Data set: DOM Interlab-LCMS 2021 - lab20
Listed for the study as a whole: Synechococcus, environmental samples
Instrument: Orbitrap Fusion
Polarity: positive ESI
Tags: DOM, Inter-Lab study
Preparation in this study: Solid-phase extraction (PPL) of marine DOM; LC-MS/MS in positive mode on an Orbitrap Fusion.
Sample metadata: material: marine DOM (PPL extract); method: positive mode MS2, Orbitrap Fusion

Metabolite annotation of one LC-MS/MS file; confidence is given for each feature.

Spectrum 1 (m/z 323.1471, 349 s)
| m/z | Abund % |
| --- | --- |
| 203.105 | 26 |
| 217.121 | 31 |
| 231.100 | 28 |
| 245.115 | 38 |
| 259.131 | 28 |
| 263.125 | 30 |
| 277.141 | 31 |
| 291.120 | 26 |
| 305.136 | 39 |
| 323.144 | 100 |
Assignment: No confident match or formula.

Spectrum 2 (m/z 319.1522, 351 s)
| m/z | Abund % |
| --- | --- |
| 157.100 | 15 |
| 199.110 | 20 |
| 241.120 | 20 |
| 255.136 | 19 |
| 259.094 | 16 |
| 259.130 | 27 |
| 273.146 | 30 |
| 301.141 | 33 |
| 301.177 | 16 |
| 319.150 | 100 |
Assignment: Composition C18H23O5+; not identified further. Estimated probability 1.00.
Peak assignments: 319.150 precursor; 301.141 C18H21O4+ (H2O lost); 273.146 C17H21O3+ (CH2O2 lost); 259.130 C16H19O3+ (C2H4O2 lost); 259.094 C15H15O4+ (C3H8O lost); 255.136 C17H19O2+ (CH2O2 + H2O lost); 241.120 C16H17O2+ (C2H6O3 lost); 199.110 C14H15O+; 157.100 C12H13+

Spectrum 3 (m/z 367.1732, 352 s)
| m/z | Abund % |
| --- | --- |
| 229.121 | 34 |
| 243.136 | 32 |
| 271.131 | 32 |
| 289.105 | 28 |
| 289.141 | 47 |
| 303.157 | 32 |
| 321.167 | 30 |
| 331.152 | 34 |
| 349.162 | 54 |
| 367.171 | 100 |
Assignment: Composition C19H27O7+; not identified further. Estimated probability 1.00.
Peak assignments: 367.171 precursor; 349.162 C19H25O6+ (H2O lost); 331.152 C19H23O5+ (2 H2O lost); 321.167 C18H25O5+ (CH2O2 lost); 303.157 C18H23O4+ (CH2O2 + H2O lost); 289.141 C17H21O4+ (C2H6O3 lost); 289.105 C16H17O5+ (C3H10O2 lost); 271.131 C17H19O3+ (C2H8O4 lost); 243.136 C16H19O2+; 229.121 C15H17O2+

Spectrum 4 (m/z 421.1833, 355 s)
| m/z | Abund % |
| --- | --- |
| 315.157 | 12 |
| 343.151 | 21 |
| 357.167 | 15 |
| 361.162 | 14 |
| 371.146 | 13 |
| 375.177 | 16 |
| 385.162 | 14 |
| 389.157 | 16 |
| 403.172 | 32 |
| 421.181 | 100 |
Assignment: Composition C22H29O8+; not identified further. Estimated probability 0.97.
Peak assignments: 421.181 precursor; 403.172 C22H27O7+ (H2O lost); 389.157 C21H25O7+ (CH4O lost); 385.162 C22H25O6+ (2 H2O lost); 375.177 C21H27O6+ (CH2O2 lost); 371.146 C21H23O6+ (CH6O2 lost); 361.162 C20H25O6+ (C2H4O2 lost); 357.167 C21H25O5+ (CH2O2 + H2O lost); 343.151 C20H23O5+ (C2H6O3 lost); 315.157 C19H23O4+

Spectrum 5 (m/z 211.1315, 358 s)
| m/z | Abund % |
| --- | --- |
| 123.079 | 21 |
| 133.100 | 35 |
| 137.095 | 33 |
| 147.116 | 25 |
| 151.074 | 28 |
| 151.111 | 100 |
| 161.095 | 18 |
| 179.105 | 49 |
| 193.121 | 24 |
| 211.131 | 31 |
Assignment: Composition C12H19O3+; not identified further. Estimated probability 1.00.
Peak assignments: 211.131 precursor; 193.121 C12H17O2+ (H2O lost); 179.105 C11H15O2+ (CH4O lost); 161.095 C11H13O+ (CH6O2 lost); 151.111 C10H15O+ (C2H4O2 lost); 151.074 C9H11O2+ (C3H8O lost); 147.116 C11H15+ (CH2O2 + H2O lost); 137.095 C9H13O+ (C3H6O2 lost); 133.100 C10H13+ (C2H6O3 lost); 123.079 C8H11O+ (C4H8O2 lost)

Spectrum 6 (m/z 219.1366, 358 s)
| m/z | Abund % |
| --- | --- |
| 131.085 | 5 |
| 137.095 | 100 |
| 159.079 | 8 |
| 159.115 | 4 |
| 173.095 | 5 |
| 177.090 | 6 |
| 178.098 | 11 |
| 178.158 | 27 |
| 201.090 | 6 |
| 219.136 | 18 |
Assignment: Composition C14H19O2+; not identified further. Estimated probability 1.00.
Peak assignments: 219.136 precursor; 178.098 C11H14O2+•; 177.090 C11H13O2+ (C3H6 lost); 173.095 C12H13O+ (C2H6O lost); 159.115 C12H15+ (C2H4O2 lost); 159.079 C11H11O+ (C3H8O lost); 137.095 C9H13O+ (C5H6O lost); 131.085 C10H11+ (C4H8O2 lost)

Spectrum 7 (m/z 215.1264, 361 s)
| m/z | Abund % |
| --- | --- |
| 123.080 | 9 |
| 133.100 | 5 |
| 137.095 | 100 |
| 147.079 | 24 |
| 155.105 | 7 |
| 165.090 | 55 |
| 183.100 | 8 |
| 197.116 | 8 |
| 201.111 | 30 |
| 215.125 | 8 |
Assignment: Composition C11H19O4+; not identified further. Estimated probability 1.00.
Peak assignments: 215.125 precursor; 201.111 C10H17O4+ (CH2 lost); 197.116 C11H17O3+ (H2O lost); 183.100 C10H15O3+ (CH4O lost); 165.090 C10H13O2+ (CH6O2 lost); 155.105 C9H15O2+ (C2H4O2 lost); 147.079 C10H11O+ (CH8O3 lost); 137.095 C9H13O+ (C2H6O3 lost); 133.100 C10H13+ (CH6O4 lost); 123.080 C8H11O+ (C3H8O3 lost)

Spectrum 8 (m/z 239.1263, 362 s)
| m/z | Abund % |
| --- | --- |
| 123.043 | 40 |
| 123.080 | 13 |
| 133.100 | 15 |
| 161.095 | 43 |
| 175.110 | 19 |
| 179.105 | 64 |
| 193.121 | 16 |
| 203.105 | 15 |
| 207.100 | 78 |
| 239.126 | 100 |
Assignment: Composition C13H19O4+; not identified further. Estimated probability 1.00.
Peak assignments: 239.126 precursor; 207.100 C12H15O3+ (CH4O lost); 203.105 C13H15O2+ (2 H2O lost); 193.121 C12H17O2+ (CH2O2 lost); 179.105 C11H15O2+ (C2H4O2 lost); 175.110 C12H15O+ (CH2O2 + H2O lost); 161.095 C11H13O+ (C2H6O3 lost); 133.100 C10H13+; 123.080 C8H11O+; 123.043 C7H7O2+

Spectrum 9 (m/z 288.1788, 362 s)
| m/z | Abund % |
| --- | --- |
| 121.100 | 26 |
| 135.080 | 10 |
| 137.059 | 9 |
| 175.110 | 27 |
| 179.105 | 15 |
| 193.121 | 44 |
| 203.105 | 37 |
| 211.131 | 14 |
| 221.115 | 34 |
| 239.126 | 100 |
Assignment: Composition C14H26NO5+; not identified further. Estimated probability 1.00.
Peak assignments: 239.126 C13H19O4+ (CH7NO lost); 221.115 C13H17O3+ (CH9NO2 lost); 211.131 C12H19O3+ (C2H7NO2 lost); 203.105 C13H15O2+ (CH11NO3 lost); 193.121 C12H17O2+ (C2H9NO3 lost); 179.105 C11H15O2+; 175.110 C12H15O+; 137.059 C8H9O2+; 135.080 C9H11O+; 121.100 C9H13+

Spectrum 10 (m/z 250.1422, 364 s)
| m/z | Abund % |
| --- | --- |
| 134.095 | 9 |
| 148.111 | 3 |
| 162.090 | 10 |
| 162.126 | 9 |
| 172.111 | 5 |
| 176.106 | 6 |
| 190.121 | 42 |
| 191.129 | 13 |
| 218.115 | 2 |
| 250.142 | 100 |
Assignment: Composition C14H20NO3+; not identified further. Estimated probability 1.00.
Peak assignments: 250.142 precursor; 218.115 C13H16NO2+ (CH4O lost); 191.129 C12H17NO+•; 190.121 C12H16NO+ (C2H4O2 lost); 176.106 C11H14NO+ (C3H6O2 lost); 172.111 C12H14N+ (C2H6O3 lost); 162.126 C11H16N+ (C3H4O3 lost); 162.090 C10H12NO+ (C4H8O2 lost); 148.111 C10H14N+; 134.095 C9H12N+

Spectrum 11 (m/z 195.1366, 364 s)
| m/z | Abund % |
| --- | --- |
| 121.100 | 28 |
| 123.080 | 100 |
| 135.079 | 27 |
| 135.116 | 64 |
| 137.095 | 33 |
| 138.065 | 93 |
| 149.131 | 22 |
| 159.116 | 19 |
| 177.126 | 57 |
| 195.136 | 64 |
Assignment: Composition C12H19O2+; not identified further. Estimated probability 1.00.
Peak assignments: 195.136 precursor; 177.126 C12H17O+ (H2O lost); 159.116 C12H15+ (2 H2O lost); 149.131 C11H17+ (CH2O2 lost); 137.095 C9H13O+ (C3H6O lost); 135.116 C10H15+ (C2H4O2 lost); 135.079 C9H11O+ (C3H8O lost); 123.080 C8H11O+ (C4H8O lost); 121.100 C9H13+ (C3H6O2 lost)

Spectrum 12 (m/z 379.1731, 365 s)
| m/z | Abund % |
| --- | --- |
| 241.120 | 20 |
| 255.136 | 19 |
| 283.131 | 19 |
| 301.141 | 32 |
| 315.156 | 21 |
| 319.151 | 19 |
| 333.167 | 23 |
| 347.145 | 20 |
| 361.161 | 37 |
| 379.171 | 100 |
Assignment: Composition C20H27O7+; not identified further. Estimated probability 1.00.
Peak assignments: 379.171 precursor; 361.161 C20H25O6+ (H2O lost); 347.145 C19H23O6+ (CH4O lost); 333.167 C19H25O5+ (CH2O2 lost); 319.151 C18H23O5+ (C2H4O2 lost); 315.156 C19H23O4+ (CH2O2 + H2O lost); 301.141 C18H21O4+ (C2H6O3 lost); 283.131 C18H19O3+ (C2H8O4 lost); 255.136 C17H19O2+; 241.120 C16H17O2+

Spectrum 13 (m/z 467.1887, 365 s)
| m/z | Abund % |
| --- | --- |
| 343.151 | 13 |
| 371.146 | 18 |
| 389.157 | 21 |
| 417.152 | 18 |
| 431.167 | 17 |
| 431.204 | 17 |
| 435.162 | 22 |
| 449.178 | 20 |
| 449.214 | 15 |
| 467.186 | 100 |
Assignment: C23H31O10+; most likely C23H30O10 as [M+H]+. No structure assigned. Estimated probability 0.84.
Peak assignments: 467.186 precursor; 449.178 C23H29O9+ (H2O lost); 435.162 C22H27O9+ (CH4O lost); 431.167 C23H27O8+ (2 H2O lost); 417.152 C22H25O8+ (CH6O2 lost); 389.157 C21H25O7+ (C2H6O3 lost); 371.146 C21H23O6+ (C2H8O4 lost); 343.151 C20H23O5+

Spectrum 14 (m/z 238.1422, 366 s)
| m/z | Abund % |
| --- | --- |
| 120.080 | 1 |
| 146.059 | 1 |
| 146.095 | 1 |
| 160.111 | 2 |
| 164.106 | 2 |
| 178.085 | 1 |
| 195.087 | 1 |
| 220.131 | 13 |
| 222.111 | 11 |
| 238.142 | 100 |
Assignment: C13H20NO3+; most likely C13H19NO3 as [M+H]+. No structure assigned. Estimated probability 0.86.
Peak assignments: 238.142 precursor; 222.111 C12H16NO3+ (CH4 lost); 220.131 C13H18NO2+ (H2O lost); 195.087 C10H13NO3+•; 178.085 C10H12NO2+ (C3H8O lost); 164.106 C10H14NO+ (C3H6O2 lost); 160.111 C11H14N+ (C2H6O3 lost); 146.095 C10H12N+ (C3H8O3 lost); 120.080 C8H10N+

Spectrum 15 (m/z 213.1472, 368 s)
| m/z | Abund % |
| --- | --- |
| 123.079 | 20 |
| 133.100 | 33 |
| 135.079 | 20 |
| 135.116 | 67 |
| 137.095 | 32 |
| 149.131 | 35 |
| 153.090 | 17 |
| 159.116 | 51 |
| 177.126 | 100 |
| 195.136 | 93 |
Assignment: Composition C12H21O3+; not identified further. Estimated probability 0.99.
Peak assignments: 195.136 C12H19O2+ (H2O lost); 177.126 C12H17O+ (2 H2O lost); 159.116 C12H15+ (3 H2O lost); 153.090 C9H13O2+ (C3H8O lost); 149.131 C11H17+ (CH2O2 + H2O lost); 137.095 C9H13O+ (C3H8O2 lost); 135.116 C10H15+ (C2H6O3 lost); 135.079 C9H11O+ (C3H10O2 lost); 133.100 C10H13+ (C2H8O3 lost); 123.079 C8H11O+ (C4H10O2 lost)

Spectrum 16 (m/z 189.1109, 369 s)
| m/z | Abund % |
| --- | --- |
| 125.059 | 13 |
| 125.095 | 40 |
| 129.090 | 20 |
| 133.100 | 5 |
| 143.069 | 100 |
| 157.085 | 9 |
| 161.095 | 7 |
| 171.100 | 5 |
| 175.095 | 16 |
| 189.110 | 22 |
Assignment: C9H17O4+; most likely C9H16O4 as [M+H]+. No structure assigned. Estimated probability 0.98.
Peak assignments: 189.110 precursor; 175.095 C8H15O4+ (CH2 lost); 171.100 C9H15O3+ (H2O lost); 157.085 C8H13O3+ (CH4O lost); 143.069 C7H11O3+ (C2H6O lost); 129.090 C7H13O2+ (C2H4O2 lost); 125.095 C8H13O+ (CH2O2 + H2O lost); 125.059 C7H9O2+ (C2H8O2 lost)

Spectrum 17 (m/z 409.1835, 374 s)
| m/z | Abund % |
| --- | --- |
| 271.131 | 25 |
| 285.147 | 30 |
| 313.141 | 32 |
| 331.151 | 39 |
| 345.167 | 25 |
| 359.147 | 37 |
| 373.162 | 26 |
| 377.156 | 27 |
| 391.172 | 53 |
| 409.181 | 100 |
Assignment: C21H29O8+; most likely C21H28O8 as [M+H]+. No structure assigned. Estimated probability 0.94.
Peak assignments: 409.181 precursor; 391.172 C21H27O7+ (H2O lost); 377.156 C20H25O7+ (CH4O lost); 373.162 C21H25O6+ (2 H2O lost); 359.147 C20H23O6+ (CH6O2 lost); 345.167 C20H25O5+ (CH2O2 + H2O lost); 331.151 C19H23O5+ (C2H6O3 lost); 313.141 C19H21O4+ (C2H8O4 lost); 285.147 C18H21O3+; 271.131 C17H19O3+

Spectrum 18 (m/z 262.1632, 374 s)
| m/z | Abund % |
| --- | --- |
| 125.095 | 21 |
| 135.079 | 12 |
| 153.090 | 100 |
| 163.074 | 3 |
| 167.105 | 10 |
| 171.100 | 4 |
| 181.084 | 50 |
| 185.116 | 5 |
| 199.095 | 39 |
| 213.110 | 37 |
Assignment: Composition C12H24NO5+; not identified further. Estimated probability 1.00.
Peak assignments: 213.110 C11H17O4+ (CH7NO lost); 199.095 C10H15O4+ (C2H9NO lost); 185.116 C10H17O3+ (C2H7NO2 lost); 181.084 C10H13O3+ (C2H11NO2 lost); 167.105 C10H15O2+ (C2H9NO3 lost); 153.090 C9H13O2+; 135.079 C9H11O+; 125.095 C8H13O+

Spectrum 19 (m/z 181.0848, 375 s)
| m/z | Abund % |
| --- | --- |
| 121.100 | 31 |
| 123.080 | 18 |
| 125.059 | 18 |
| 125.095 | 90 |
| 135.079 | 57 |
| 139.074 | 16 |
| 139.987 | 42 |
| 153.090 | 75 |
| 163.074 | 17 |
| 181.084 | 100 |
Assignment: Composition C10H13O3+; not identified further. Estimated probability 1.00.
Peak assignments: 181.084 precursor; 163.074 C10H11O2+ (H2O lost); 153.090 C9H13O2+ (CO lost); 139.074 C8H11O2+ (C2H2O lost); 135.079 C9H11O+ (CH2O2 lost); 125.095 C8H13O+ (C2O2 lost); 125.059 C7H9O2+ (C3H4O lost); 123.080 C8H11O+ (C2H2O2 lost)

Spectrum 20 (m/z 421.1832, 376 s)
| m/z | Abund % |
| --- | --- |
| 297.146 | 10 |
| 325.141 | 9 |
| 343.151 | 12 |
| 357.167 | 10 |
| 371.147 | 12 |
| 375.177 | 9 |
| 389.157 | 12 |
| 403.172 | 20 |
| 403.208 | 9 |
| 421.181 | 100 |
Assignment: C22H29O8+; most likely C22H28O8 as [M+H]+. No structure assigned. Estimated probability 0.83.
Peak assignments: 421.181 precursor; 403.172 C22H27O7+ (H2O lost); 389.157 C21H25O7+ (CH4O lost); 375.177 C21H27O6+ (CH2O2 lost); 371.147 C21H23O6+ (CH6O2 lost); 357.167 C21H25O5+ (CH2O2 + H2O lost); 343.151 C20H23O5+ (C2H6O3 lost); 325.141 C20H21O4+ (C2H8O4 lost); 297.146 C19H21O3+

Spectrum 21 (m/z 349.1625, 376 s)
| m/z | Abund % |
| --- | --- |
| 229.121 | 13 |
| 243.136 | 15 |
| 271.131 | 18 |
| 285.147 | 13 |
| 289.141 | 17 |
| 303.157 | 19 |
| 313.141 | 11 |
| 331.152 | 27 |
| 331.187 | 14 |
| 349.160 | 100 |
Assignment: Composition C19H25O6+; not identified further. Estimated probability 1.00.
Peak assignments: 349.160 precursor; 331.152 C19H23O5+ (H2O lost); 313.141 C19H21O4+ (2 H2O lost); 303.157 C18H23O4+ (CH2O2 lost); 289.141 C17H21O4+ (C2H4O2 lost); 285.147 C18H21O3+ (CH2O2 + H2O lost); 271.131 C17H19O3+ (C2H6O3 lost); 243.136 C16H19O2+; 229.121 C15H17O2+

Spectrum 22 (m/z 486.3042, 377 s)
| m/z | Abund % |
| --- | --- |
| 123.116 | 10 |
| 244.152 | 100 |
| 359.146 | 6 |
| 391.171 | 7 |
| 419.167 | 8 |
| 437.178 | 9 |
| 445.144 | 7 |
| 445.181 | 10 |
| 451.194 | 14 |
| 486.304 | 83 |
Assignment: Not annotated.

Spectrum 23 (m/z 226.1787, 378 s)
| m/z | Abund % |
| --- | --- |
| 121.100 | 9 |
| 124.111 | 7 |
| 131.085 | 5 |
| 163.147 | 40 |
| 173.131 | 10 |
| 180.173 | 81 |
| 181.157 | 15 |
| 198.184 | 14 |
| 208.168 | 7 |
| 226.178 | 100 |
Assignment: Composition C13H24NO2+; not identified further. Estimated probability 1.00.
Peak assignments: 226.178 precursor; 208.168 C13H22NO+ (H2O lost); 198.184 C12H24NO+ (CO lost); 181.157 C12H21O+ (CH3NO lost); 180.173 C12H22N+ (CH2O2 lost); 173.131 C13H17+ (2 H2O + NH3 lost); 163.147 C12H19+ (CH5NO2 lost); 131.085 C10H11+ (C3H13NO2 lost); 124.111 C8H14N+; 121.100 C9H13+

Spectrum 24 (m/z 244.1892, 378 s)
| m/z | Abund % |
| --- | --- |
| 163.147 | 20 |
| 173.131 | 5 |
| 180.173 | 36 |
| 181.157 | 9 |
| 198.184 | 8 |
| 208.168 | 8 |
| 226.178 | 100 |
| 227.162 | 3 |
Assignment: C13H26NO3+; most likely C13H25NO3 as [M+H]+. No structure assigned. Class: Fatty Acyls. Estimated probability 0.95.
Peak assignments: 226.178 C13H24NO2+ (H2O lost); 208.168 C13H22NO+ (2 H2O lost); 198.184 C12H24NO+ (CH2O2 lost); 181.157 C12H21O+ (CH5NO2 lost); 180.173 C12H22N+ (CH2O2 + H2O lost); 173.131 C13H17+ (H9NO3 lost); 163.147 C12H19+ (CH7NO3 lost)
Structure candidates for C13H25NO3 [M+H]+, most likely first: 13-amino-13-oxotridecanoic acid, NC(=O)CCCCCCCCCCCC(=O)O (in silico), p=0.21; other, p=0.79

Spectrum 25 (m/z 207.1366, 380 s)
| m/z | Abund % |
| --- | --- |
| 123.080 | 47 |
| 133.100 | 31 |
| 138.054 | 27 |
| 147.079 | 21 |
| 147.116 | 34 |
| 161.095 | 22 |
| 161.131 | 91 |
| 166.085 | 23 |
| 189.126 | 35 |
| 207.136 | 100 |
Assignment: Composition C13H19O2+; not identified further. Estimated probability 1.00.
Peak assignments: 207.136 precursor; 189.126 C13H17O+ (H2O lost); 161.131 C12H17+ (CH2O2 lost); 161.095 C11H13O+ (C2H6O lost); 147.116 C11H15+ (C2H4O2 lost); 147.079 C10H11O+ (C3H8O lost); 133.100 C10H13+ (C3H6O2 lost); 123.080 C8H11O+ (C5H8O lost)

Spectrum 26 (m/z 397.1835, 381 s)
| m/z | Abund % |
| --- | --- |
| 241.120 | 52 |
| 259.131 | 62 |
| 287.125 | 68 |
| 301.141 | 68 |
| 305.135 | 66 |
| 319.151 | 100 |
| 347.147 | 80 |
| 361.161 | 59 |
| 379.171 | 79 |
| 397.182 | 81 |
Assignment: C20H29O8+; most likely C20H28O8 as [M+H]+. No structure assigned. Estimated probability 0.95.
Peak assignments: 397.182 precursor; 361.161 C20H25O6+ (2 H2O lost); 347.147 C19H23O6+ (CH6O2 lost); 319.151 C18H23O5+ (C2H6O3 lost); 305.135 C17H21O5+ (C3H8O3 lost); 301.141 C18H21O4+ (C2H8O4 lost); 287.125 C17H19O4+; 259.131 C16H19O3+

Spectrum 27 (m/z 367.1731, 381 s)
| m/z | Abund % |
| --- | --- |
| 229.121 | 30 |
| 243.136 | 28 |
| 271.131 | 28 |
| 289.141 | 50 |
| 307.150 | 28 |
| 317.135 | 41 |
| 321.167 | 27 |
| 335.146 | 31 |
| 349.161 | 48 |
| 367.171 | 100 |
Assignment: C19H27O7+; most likely C19H26O7 as [M+H]+. No structure assigned. Estimated probability 0.95.
Peak assignments: 367.171 precursor; 349.161 C19H25O6+ (H2O lost); 335.146 C18H23O6+ (CH4O lost); 321.167 C18H25O5+ (CH2O2 lost); 317.135 C18H21O5+ (CH6O2 lost); 289.141 C17H21O4+ (C2H6O3 lost); 271.131 C17H19O3+ (C2H8O4 lost); 243.136 C16H19O2+; 229.121 C15H17O2+

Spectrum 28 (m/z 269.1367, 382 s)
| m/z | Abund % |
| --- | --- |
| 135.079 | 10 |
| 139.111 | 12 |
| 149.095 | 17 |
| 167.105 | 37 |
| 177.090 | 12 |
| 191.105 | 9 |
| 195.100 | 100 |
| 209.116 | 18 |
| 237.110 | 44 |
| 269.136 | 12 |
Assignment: C14H21O5+; most likely C14H20O5 as [M+H]+. No structure assigned. Estimated probability 0.95.
Peak assignments: 269.136 precursor; 237.110 C13H17O4+ (CH4O lost); 209.116 C12H17O3+ (C2H4O2 lost); 195.100 C11H15O3+ (C3H6O2 lost); 191.105 C12H15O2+ (C2H6O3 lost); 177.090 C11H13O2+ (C3H8O3 lost); 167.105 C10H15O2+; 149.095 C10H13O+; 139.111 C9H15O+; 135.079 C9H11O+

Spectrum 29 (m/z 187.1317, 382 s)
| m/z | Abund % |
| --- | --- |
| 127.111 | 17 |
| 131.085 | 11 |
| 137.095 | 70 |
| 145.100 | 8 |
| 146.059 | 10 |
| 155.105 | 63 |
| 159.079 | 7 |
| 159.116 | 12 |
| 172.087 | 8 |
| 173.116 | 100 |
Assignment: C10H19O3+; most likely C10H18O3 as [M+H]+. No structure assigned. Estimated probability 0.96.
Peak assignments: 173.116 C9H17O3+ (CH2 lost); 155.105 C9H15O2+ (CH4O lost); 137.095 C9H13O+ (CH6O2 lost); 127.111 C8H15O+ (C2H4O2 lost)

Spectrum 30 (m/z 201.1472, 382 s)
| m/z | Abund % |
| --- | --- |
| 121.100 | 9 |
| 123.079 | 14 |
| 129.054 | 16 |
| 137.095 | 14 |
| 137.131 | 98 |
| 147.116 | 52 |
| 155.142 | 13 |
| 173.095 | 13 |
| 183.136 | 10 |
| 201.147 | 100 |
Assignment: C11H21O3+; most likely C11H20O3 as [M+H]+. No structure assigned. Estimated probability 0.95.
Peak assignments: 201.147 precursor; 183.136 C11H19O2+ (H2O lost); 155.142 C10H19O+ (CH2O2 lost); 147.116 C11H15+ (3 H2O lost); 137.131 C10H17+ (CH2O2 + H2O lost); 137.095 C9H13O+ (C2H8O2 lost); 129.054 C6H9O3+ (C5H12 lost); 123.079 C8H11O+ (C3H10O2 lost); 121.100 C9H13+ (C2H8O3 lost)
